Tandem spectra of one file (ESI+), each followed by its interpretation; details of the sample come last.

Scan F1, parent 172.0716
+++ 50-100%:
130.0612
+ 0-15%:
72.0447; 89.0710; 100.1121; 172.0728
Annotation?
Ion C6H10N3O3+, likely [M+H]+ of C6H9N3O3; structure open. Estimated probability 0.91. RT = 6.4 min.
Assigned peaks: 172.0728: C6H10N3O3+ precursor; 130.0612: C4H8N3O2+ (loss of C2H2O); 89.0710: C3H9N2O+ (loss of C3HNO2); 72.0447: C3H6NO+
Chance of each structure for C6H9N3O3 [M+H]+: 1-[2-(nitromethylidene)imidazolidin-1-yl]ethanone, CC(=O)N1CCNC1=C[N+](=O)[O-], p=11%; something else, p=89%

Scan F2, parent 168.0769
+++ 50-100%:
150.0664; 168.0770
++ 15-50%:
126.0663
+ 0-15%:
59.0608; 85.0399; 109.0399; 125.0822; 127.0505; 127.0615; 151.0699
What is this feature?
Ion C7H10N3O2+, likely [M+H]+ of C7H9N3O2; structure open. Estimated probability 0.97. RT = 7.1 min.
Assigned peaks: 168.0770: C7H10N3O2+ precursor; 150.0664: C7H8N3O+ (loss of H2O); 126.0663: C5H8N3O+ (loss of C2H2O); 59.0608: C2H7N2+
Chance of each structure for C7H9N3O2 [M+H]+: N-(6-methoxypyrimidin-4-yl)acetamide, COc1cc(NC(C)=O)ncn1, p=6%; CC(=O)c1c(N)nc(C)[nH]c1=O (in silico), p=4%; N-(2-methyl-6-oxo-1H-pyrimidin-4-yl)acetamide, CC(=O)Nc1cc(=O)[nH]c(C)n1 (in silico), p=3%; something else, p=87%

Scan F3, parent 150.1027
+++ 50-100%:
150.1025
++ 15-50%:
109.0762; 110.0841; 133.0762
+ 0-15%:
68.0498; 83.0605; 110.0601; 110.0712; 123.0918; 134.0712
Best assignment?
Ion formula C8H12N3+; adduct and structure open. Estimated probability 1.00. RT = 7.7 min.
Assigned peaks: 150.1025: C8H12N3+ precursor; 134.0712: C7H8N3+ (loss of CH4); 133.0762: C8H9N2+ (loss of NH3); 123.0918: C7H11N2+ (loss of HCN); 110.0712: C5H8N3+ (loss of C3H4); 109.0762: C6H9N2+ (loss of C2H3N); 83.0605: C4H7N2+ (loss of C4H5N); 68.0498: C4H6N+ (loss of C4H6N2)

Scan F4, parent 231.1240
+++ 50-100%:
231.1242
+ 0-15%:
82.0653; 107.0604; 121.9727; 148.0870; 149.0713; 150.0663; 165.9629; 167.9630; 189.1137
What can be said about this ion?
Ion formula C12H15N4O+; adduct and structure open. Estimated probability 0.97. RT = 6.4 min.
Assigned peaks: 231.1242: C12H15N4O+ precursor; 189.1137: C10H13N4+ (loss of C2H2O); 150.0663: C7H8N3O+ (loss of C5H7N); 149.0713: C8H9N2O+ (loss of C4H6N2); 148.0870: C8H10N3+ (loss of C4H5NO); 107.0604: C6H7N2+; 82.0653: C5H8N+

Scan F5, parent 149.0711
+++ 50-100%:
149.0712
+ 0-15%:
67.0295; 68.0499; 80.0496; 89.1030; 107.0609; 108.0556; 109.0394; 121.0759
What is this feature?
Ion formula C8H9N2O+; adduct and structure open. Estimated probability 1.00. RT = 7.2 min.
Assigned peaks: 149.0712: C8H9N2O+ precursor; 121.0759: C7H9N2+ (loss of CO); 109.0394: C5H5N2O+ (loss of C3H4); 107.0609: C6H7N2+ (loss of C2H2O); 80.0496: C5H6N+ (loss of C3H3NO); 68.0499: C4H6N+ (loss of C4H3NO); 67.0295: C3H3N2+ (loss of C5H6O)

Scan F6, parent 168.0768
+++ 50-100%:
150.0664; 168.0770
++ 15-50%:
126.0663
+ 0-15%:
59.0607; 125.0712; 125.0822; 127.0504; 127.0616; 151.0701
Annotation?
Ion C7H10N3O2+, likely [M+H]+ of C7H9N3O2; structure open. Estimated probability 0.97. RT = 6.9 min.
Assigned peaks: 168.0770: C7H10N3O2+ precursor; 150.0664: C7H8N3O+ (loss of H2O); 127.0504: C5H7N2O2+ (loss of C2H3N); 126.0663: C5H8N3O+ (loss of C2H2O); 59.0607: C2H7N2+
Chance of each structure for C7H9N3O2 [M+H]+: N-(6-methoxypyrimidin-4-yl)acetamide, COc1cc(NC(C)=O)ncn1, p=6%; CC(=O)c1c(N)nc(C)[nH]c1=O (in silico), p=4%; N-(2-methyl-6-oxo-1H-pyrimidin-4-yl)acetamide, CC(=O)Nc1cc(=O)[nH]c(C)n1 (in silico), p=3%; something else, p=87%

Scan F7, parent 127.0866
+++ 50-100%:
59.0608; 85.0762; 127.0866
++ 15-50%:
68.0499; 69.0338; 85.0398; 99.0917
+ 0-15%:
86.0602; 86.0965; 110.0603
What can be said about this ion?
Ion formula C6H11N2O+; adduct and structure open. Estimated probability 1.00. RT = 7.8 min.
Assigned peaks: 127.0866: C6H11N2O+ precursor; 110.0603: C6H8NO+ (loss of NH3); 99.0917: C5H11N2+ (loss of CO); 86.0602: C4H8NO+ (loss of C2H3N); 85.0762: C4H9N2+ (loss of C2H2O); 85.0398: C3H5N2O+ (loss of C3H6); 69.0338: C4H5O+ (loss of C2H6N2); 68.0499: C4H6N+ (loss of C2H5NO); 59.0608: C2H7N2+ (loss of C4H4O)

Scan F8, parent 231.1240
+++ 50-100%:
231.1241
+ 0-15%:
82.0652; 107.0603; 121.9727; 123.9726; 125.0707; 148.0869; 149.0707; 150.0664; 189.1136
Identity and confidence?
Ion formula C12H15N4O+; adduct and structure open. Estimated probability 0.97. RT = 6.6 min.
Assigned peaks: 231.1241: C12H15N4O+ precursor; 189.1136: C10H13N4+ (loss of C2H2O); 150.0664: C7H8N3O+ (loss of C5H7N); 149.0707: C8H9N2O+ (loss of C4H6N2); 148.0869: C8H10N3+ (loss of C4H5NO); 125.0707: C6H9N2O+; 107.0603: C6H7N2+; 82.0652: C5H8N+

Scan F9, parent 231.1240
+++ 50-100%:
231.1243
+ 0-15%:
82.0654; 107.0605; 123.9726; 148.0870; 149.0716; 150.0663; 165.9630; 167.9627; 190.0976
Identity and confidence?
Ion formula C12H15N4O+; adduct and structure open. Estimated probability 0.97. RT = 7.3 min.
Assigned peaks: 231.1243: C12H15N4O+ precursor; 190.0976: C10H12N3O+ (loss of C2H3N); 150.0663: C7H8N3O+ (loss of C5H7N); 149.0716: C8H9N2O+ (loss of C4H6N2); 148.0870: C8H10N3+ (loss of C4H5NO); 107.0605: C6H7N2+; 82.0654: C5H8N+

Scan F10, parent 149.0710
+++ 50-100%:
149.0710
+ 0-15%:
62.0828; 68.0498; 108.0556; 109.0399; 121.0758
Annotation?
Ion C8H9N2O+, likely [M+H]+ of C8H8N2O; structure open. Estimated probability 0.94. RT = 6.7 min.
Assigned peaks: 149.0710: C8H9N2O+ precursor; 121.0758: C7H9N2+ (loss of CO); 109.0399: C5H5N2O+ (loss of C3H4); 68.0498: C4H6N+ (loss of C4H3NO)
Chance of each structure for C8H8N2O [M+H]+: 4-pyrrol-1-yl-1,2-dihydropyrrol-3-one, O=C1CNC=C1n1cccc1, p=15%; 3-(1-ethenylpyrazol-4-yl)prop-2-enal, C=Cn1cc(C=CC=O)cn1, p=9%; 7,8a-dihydro-1H-pyrrolo[2,3-c]azepin-8-one, O=C1NC=CC=C2C=CNC12, p=6%; something else, p=70%

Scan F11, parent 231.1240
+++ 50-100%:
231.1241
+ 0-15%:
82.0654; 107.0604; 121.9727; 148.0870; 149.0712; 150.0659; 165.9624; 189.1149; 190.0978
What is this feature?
Ion formula C12H15N4O+; adduct and structure open. Estimated probability 1.00. RT = 7.5 min.
Assigned peaks: 231.1241: C12H15N4O+ precursor; 190.0978: C10H12N3O+ (loss of C2H3N); 150.0659: C7H8N3O+ (loss of C5H7N); 149.0712: C8H9N2O+ (loss of C4H6N2); 148.0870: C8H10N3+ (loss of C4H5NO); 107.0604: C6H7N2+; 82.0654: C5H8N+

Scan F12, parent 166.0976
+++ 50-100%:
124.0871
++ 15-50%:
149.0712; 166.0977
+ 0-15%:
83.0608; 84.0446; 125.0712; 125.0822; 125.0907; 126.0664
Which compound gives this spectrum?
Ion formula C8H12N3O+; adduct and structure open. Estimated probability 1.00. RT = 7.4 min.
Assigned peaks: 166.0977: C8H12N3O+ precursor; 149.0712: C8H9N2O+ (loss of NH3); 126.0664: C5H8N3O+ (loss of C3H4); 125.0712: C6H9N2O+ (loss of C2H3N); 124.0871: C6H10N3+ (loss of C2H2O); 84.0446: C4H6NO+ (loss of C4H6N2)

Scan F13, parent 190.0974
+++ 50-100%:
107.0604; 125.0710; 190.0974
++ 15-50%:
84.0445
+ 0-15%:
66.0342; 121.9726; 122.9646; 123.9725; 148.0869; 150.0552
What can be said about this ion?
Ion C10H12N3O+, likely [M+H]+ of C10H11N3O; structure open. Estimated probability 0.92. RT = 6.7 min.
Assigned peaks: 190.0974: C10H12N3O+ precursor; 148.0869: C8H10N3+ (loss of C2H2O); 125.0710: C6H9N2O+ (loss of C4H3N); 107.0604: C6H7N2+ (loss of C4H5NO); 84.0445: C4H6NO+; 66.0342: C4H4N+
Chance of each structure for C10H11N3O [M+H]+: Cc1cc(C)n2c(=O)cc(C)nc2n1 (in silico), p=20%; something else, p=80%

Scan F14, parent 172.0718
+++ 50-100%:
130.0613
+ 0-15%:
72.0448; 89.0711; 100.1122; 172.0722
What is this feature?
Ion C6H10N3O3+, likely [M+H]+ of C6H9N3O3; structure open. Estimated probability 0.91. RT = 7.2 min.
Assigned peaks: 172.0722: C6H10N3O3+ precursor; 130.0613: C4H8N3O2+ (loss of C2H2O); 89.0711: C3H9N2O+ (loss of C3HNO2); 72.0448: C3H6NO+
Chance of each structure for C6H9N3O3 [M+H]+: 1-[2-(nitromethylidene)imidazolidin-1-yl]ethanone, CC(=O)N1CCNC1=C[N+](=O)[O-], p=11%; something else, p=89%

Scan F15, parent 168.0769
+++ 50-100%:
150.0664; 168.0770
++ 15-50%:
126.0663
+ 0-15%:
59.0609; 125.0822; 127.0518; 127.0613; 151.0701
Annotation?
Ion C7H10N3O2+, likely [M+H]+ of C7H9N3O2; structure open. Estimated probability 0.97. RT = 7.3 min.
Assigned peaks: 168.0770: C7H10N3O2+ precursor; 150.0664: C7H8N3O+ (loss of H2O); 126.0663: C5H8N3O+ (loss of C2H2O); 59.0609: C2H7N2+
Chance of each structure for C7H9N3O2 [M+H]+: N-(6-methoxypyrimidin-4-yl)acetamide, COc1cc(NC(C)=O)ncn1, p=6%; CC(=O)c1c(N)nc(C)[nH]c1=O (in silico), p=4%; N-(2-methyl-6-oxo-1H-pyrimidin-4-yl)acetamide, CC(=O)Nc1cc(=O)[nH]c(C)n1 (in silico), p=3%; something else, p=87%

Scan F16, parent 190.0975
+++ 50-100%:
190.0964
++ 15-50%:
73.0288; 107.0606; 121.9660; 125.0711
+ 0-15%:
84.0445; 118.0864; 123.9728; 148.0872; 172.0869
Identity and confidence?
Ion formula C10H12N3O+; adduct and structure open. Estimated probability 0.99. RT = 7.5 min.
Assigned peaks: 190.0964: C10H12N3O+ precursor; 172.0869: C10H10N3+ (loss of H2O); 148.0872: C8H10N3+ (loss of C2H2O); 125.0711: C6H9N2O+ (loss of C4H3N); 107.0606: C6H7N2+ (loss of C4H5NO); 84.0445: C4H6NO+
Chance of each structure for C10H11N3O [M+H]+: Cc1cc(C)n2c(=O)cc(C)nc2n1 (in silico), p=12%; something else, p=88%

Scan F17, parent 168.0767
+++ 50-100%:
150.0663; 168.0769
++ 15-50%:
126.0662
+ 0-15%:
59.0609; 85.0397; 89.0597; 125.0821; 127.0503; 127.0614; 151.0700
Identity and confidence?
Ion C7H10N3O2+, likely [M+H]+ of C7H9N3O2; structure open. Estimated probability 0.97. RT = 6.6 min.
Assigned peaks: 168.0769: C7H10N3O2+ precursor; 150.0663: C7H8N3O+ (loss of H2O); 126.0662: C5H8N3O+ (loss of C2H2O); 59.0609: C2H7N2+
Chance of each structure for C7H9N3O2 [M+H]+: N-(6-methoxypyrimidin-4-yl)acetamide, COc1cc(NC(C)=O)ncn1, p=6%; CC(=O)c1c(N)nc(C)[nH]c1=O (in silico), p=4%; N-(2-methyl-6-oxo-1H-pyrimidin-4-yl)acetamide, CC(=O)Nc1cc(=O)[nH]c(C)n1 (in silico), p=3%; something else, p=87%

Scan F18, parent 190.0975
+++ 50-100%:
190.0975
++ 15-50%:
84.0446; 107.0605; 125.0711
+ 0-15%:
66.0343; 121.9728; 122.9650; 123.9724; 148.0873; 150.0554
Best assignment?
Ion C10H12N3O+, likely [M+H]+ of C10H11N3O; structure open. Estimated probability 0.92. RT = 7.3 min.
Assigned peaks: 190.0975: C10H12N3O+ precursor; 148.0873: C8H10N3+ (loss of C2H2O); 125.0711: C6H9N2O+ (loss of C4H3N); 107.0605: C6H7N2+ (loss of C4H5NO); 84.0446: C4H6NO+; 66.0343: C4H4N+
Chance of each structure for C10H11N3O [M+H]+: Cc1cc(C)n2c(=O)cc(C)nc2n1 (in silico), p=20%; something else, p=80%

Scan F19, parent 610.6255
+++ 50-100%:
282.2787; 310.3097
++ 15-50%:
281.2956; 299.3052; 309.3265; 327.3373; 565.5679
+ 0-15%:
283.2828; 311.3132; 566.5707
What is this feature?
Ion formula C38H80N3O2+; adduct and structure open. This ion alone may not settle the call. Estimated probability 0.90. RT = 7.0 min.
Assigned peaks: 565.5679: C36H73N2O2+ (loss of C2H7N); 327.3373: C20H43N2O+; 309.3265: C20H41N2+; 299.3052: C18H39N2O+; 282.2787: C18H36NO+; 281.2956: C18H37N2+

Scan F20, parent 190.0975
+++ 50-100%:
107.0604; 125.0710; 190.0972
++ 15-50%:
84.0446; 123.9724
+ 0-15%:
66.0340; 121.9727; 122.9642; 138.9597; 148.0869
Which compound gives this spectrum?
Ion C10H12N3O+, likely [M+H]+ of C10H11N3O; structure open. Estimated probability 0.91. RT = 6.5 min.
Assigned peaks: 190.0972: C10H12N3O+ precursor; 148.0869: C8H10N3+ (loss of C2H2O); 125.0710: C6H9N2O+ (loss of C4H3N); 107.0604: C6H7N2+ (loss of C4H5NO); 84.0446: C4H6NO+; 66.0340: C4H4N+
Chance of each structure for C10H11N3O [M+H]+: Cc1cc(C)n2c(=O)cc(C)nc2n1 (in silico), p=20%; something else, p=80%

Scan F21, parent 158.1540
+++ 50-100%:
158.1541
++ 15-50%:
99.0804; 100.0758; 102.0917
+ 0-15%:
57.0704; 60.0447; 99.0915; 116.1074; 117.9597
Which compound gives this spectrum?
Ion C9H20NO+, likely [M+H]+ of C9H19NO; structure open. Estimated probability 0.94. RT = 6.9 min.
Assigned peaks: 158.1541: C9H20NO+ precursor; 116.1074: C6H14NO+ (loss of C3H6); 102.0917: C5H12NO+ (loss of C4H8); 100.0758: C5H10NO+ (loss of C4H10); 99.0804: C6H11O+ (loss of C3H9N); 60.0447: C2H6NO+ (loss of C7H14); 57.0704: C4H9+
Chance of each structure for C9H19NO [M+H]+: N,N-dibutylformamide, CCCCN(C=O)CCCC, p=8%; N-heptylacetamide, CCCCCCCNC(C)=O, p=5%; 3-methyl-N-propylpentanamide, CCCNC(=O)CC(C)CC, p=5%; something else, p=82%

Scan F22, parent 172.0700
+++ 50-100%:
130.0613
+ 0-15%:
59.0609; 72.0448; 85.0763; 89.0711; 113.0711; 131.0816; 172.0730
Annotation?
Ion C6H10N3O3+, likely [M+H]+ of C6H9N3O3; structure open. Estimated probability 0.91. RT = 7.6 min.
Assigned peaks: 172.0730: C6H10N3O3+ precursor; 130.0613: C4H8N3O2+ (loss of C2H2O); 113.0711: C5H9N2O+ (loss of CHNO2); 89.0711: C3H9N2O+ (loss of C3HNO2); 85.0763: C4H9N2+ (loss of C2HNO3); 72.0448: C3H6NO+; 59.0609: C2H7N2+

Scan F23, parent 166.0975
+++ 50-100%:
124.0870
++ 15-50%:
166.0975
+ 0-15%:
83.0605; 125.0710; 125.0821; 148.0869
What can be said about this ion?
Ion formula C8H12N3O+; adduct and structure open. Estimated probability 0.99. RT = 7.8 min.
Assigned peaks: 166.0975: C8H12N3O+ precursor; 148.0869: C8H10N3+ (loss of H2O); 125.0710: C6H9N2O+ (loss of C2H3N); 124.0870: C6H10N3+ (loss of C2H2O); 83.0605: C4H7N2+ (loss of C4H5NO)

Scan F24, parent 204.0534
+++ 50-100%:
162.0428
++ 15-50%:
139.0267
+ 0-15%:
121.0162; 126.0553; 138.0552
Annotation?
Ion C8H11KN3O+, likely [M+K]+ of C8H11N3O; structure open. This ion alone may not settle the call. Estimated probability 0.91. RT = 6.4 min.
Assigned peaks: 162.0428: C6H9KN3+ (loss of C2H2O); 139.0267: C4H8KN2O+ (loss of C4H3N); 121.0162: C4H6KN2+ (loss of C4H5NO)

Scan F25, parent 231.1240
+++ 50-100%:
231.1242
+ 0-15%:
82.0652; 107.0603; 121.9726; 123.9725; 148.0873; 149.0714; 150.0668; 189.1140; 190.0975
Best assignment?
Ion formula C12H15N4O+; adduct and structure open. Estimated probability 0.97. RT = 6.8 min.
Assigned peaks: 231.1242: C12H15N4O+ precursor; 190.0975: C10H12N3O+ (loss of C2H3N); 189.1140: C10H13N4+ (loss of C2H2O); 150.0668: C7H8N3O+ (loss of C5H7N); 149.0714: C8H9N2O+ (loss of C4H6N2); 148.0873: C8H10N3+ (loss of C4H5NO); 107.0603: C6H7N2+; 82.0652: C5H8N+

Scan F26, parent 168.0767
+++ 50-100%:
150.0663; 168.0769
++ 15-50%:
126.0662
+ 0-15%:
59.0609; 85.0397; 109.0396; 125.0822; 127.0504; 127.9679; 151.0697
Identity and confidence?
Ion C7H10N3O2+, likely [M+H]+ of C7H9N3O2; structure open. Estimated probability 0.97. RT = 6.4 min.
Assigned peaks: 168.0769: C7H10N3O2+ precursor; 150.0663: C7H8N3O+ (loss of H2O); 127.0504: C5H7N2O2+ (loss of C2H3N); 126.0662: C5H8N3O+ (loss of C2H2O); 109.0396: C5H5N2O+ (loss of C2H5NO); 59.0609: C2H7N2+
Chance of each structure for C7H9N3O2 [M+H]+: N-(6-methoxypyrimidin-4-yl)acetamide, COc1cc(NC(C)=O)ncn1, p=6%; CC(=O)c1c(N)nc(C)[nH]c1=O (in silico), p=4%; N-(2-methyl-6-oxo-1H-pyrimidin-4-yl)acetamide, CC(=O)Nc1cc(=O)[nH]c(C)n1 (in silico), p=3%; something else, p=87%

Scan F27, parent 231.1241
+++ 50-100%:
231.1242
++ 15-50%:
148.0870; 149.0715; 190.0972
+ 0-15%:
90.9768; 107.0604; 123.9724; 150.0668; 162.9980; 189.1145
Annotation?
Ion formula C12H15N4O+; adduct and structure open. Estimated probability 1.00. RT = 7.7 min.
Assigned peaks: 231.1242: C12H15N4O+ precursor; 190.0972: C10H12N3O+ (loss of C2H3N); 189.1145: C10H13N4+ (loss of C2H2O); 150.0668: C7H8N3O+ (loss of C5H7N); 149.0715: C8H9N2O+ (loss of C4H6N2); 148.0870: C8H10N3+ (loss of C4H5NO); 107.0604: C6H7N2+

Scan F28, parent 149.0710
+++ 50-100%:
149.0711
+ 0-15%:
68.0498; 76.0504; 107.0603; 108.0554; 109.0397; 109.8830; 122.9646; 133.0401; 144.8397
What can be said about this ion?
Ion formula C8H9N2O+; adduct and structure open. Estimated probability 0.99. RT = 7.0 min.
Assigned peaks: 149.0711: C8H9N2O+ precursor; 133.0401: C7H5N2O+ (loss of CH4); 109.0397: C5H5N2O+ (loss of C3H4); 107.0603: C6H7N2+ (loss of C2H2O); 68.0498: C4H6N+ (loss of C4H3NO)

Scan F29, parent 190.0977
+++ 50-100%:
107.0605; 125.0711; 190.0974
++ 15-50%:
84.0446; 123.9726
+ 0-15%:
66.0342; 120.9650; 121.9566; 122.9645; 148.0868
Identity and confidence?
Ion C10H12N3O+, likely [M+H]+ of C10H11N3O; structure open. Estimated probability 0.91. RT = 7.0 min.
Assigned peaks: 190.0974: C10H12N3O+ precursor; 148.0868: C8H10N3+ (loss of C2H2O); 125.0711: C6H9N2O+ (loss of C4H3N); 107.0605: C6H7N2+ (loss of C4H5NO); 84.0446: C4H6NO+; 66.0342: C4H4N+
Chance of each structure for C10H11N3O [M+H]+: Cc1cc(C)n2c(=O)cc(C)nc2n1 (in silico), p=20%; something else, p=80%

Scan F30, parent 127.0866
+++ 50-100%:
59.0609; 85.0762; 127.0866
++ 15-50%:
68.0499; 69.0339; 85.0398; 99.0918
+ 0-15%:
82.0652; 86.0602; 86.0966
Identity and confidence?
Ion formula C6H11N2O+; adduct and structure open. Estimated probability 1.00. RT = 7.7 min.
Assigned peaks: 127.0866: C6H11N2O+ precursor; 99.0918: C5H11N2+ (loss of CO); 86.0602: C4H8NO+ (loss of C2H3N); 85.0762: C4H9N2+ (loss of C2H2O); 85.0398: C3H5N2O+ (loss of C3H6); 82.0652: C5H8N+ (loss of CH3NO); 69.0339: C4H5O+ (loss of C2H6N2); 68.0499: C4H6N+ (loss of C2H5NO); 59.0609: C2H7N2+ (loss of C4H4O)

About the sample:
Acquired on: Q Exactive
Method: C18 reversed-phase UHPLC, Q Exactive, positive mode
Run type: blank
Project: EMP 500 Metabolomics
